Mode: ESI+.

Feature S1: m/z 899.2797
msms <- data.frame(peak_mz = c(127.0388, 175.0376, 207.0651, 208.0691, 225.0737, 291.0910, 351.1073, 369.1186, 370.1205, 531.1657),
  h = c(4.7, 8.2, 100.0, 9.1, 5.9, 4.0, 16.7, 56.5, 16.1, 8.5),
  ann = c("C6H7O3+", NA, "C11H11O4+", NA, NA, NA, "C17H19O8+", "C17H21O9+", NA, NA))
Composition C40H51O23+; not identified further. Confidence 0.92. Elutes at 4.1 min.

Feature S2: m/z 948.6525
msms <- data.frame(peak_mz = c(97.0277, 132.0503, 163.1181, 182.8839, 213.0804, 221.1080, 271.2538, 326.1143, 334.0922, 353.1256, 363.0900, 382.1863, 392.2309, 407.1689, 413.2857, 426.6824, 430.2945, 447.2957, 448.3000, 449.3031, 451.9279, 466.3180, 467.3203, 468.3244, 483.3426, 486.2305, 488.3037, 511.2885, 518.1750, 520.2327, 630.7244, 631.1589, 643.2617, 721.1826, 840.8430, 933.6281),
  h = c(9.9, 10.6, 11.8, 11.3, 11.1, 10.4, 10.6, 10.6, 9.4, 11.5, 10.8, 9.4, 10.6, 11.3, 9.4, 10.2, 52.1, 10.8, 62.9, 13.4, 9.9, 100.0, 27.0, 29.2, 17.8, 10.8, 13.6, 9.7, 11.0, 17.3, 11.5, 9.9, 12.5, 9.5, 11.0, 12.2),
  ann = c("C5H5O2+", NA, NA, NA, NA, "C15H13N2+", NA, "C17H16N3O4+", "C16H16NO7+", "C20H19NO5+•", NA, "C19H28NO7+", "C21H32N2O5+•", NA, NA, NA, "C26H40NO4+", "C23H43O8+", "C33H38N+", NA, NA, "C26H44NO6+", NA, NA, "C26H47N2O6+", NA, NA, NA, NA, NA, NA, NA, NA, NA, NA, "C51H87N3O12+•"))
Composition C52H90N3O12+; not identified further. This ion alone may not settle the call. Confidence 0.97. Elutes at 5.0 min.

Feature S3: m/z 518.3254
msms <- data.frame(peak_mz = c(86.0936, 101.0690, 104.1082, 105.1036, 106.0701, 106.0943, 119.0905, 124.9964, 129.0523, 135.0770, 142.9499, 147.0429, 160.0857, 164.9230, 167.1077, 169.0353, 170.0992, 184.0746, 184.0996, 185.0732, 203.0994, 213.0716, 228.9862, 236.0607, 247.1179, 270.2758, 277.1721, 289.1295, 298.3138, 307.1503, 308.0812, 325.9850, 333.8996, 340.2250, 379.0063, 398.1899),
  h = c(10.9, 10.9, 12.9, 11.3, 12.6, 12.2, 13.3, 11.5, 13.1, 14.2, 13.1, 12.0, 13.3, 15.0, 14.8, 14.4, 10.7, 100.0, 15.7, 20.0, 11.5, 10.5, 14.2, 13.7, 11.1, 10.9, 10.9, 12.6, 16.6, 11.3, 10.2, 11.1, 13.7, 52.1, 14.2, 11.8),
  ann = c(NA, NA, NA, NA, NA, NA, NA, NA, NA, NA, NA, NA, NA, NA, "C10H15O2+", NA, NA, "C5H15NO4P+", NA, NA, NA, NA, NA, "C12H13O3P+•", NA, NA, NA, NA, NA, NA, NA, NA, NA, "C15H35NO5P+", NA, NA))
[M+H]+ of LPC 18:3, C26H48NO7P (rule-based lipid annotation). Elutes at 6.2 min.

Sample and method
Source given for the study: Homo sapiens
Instrument: maXis
Material: fermented food
Food sample: FF13
Project: CF Sputum vs. Food
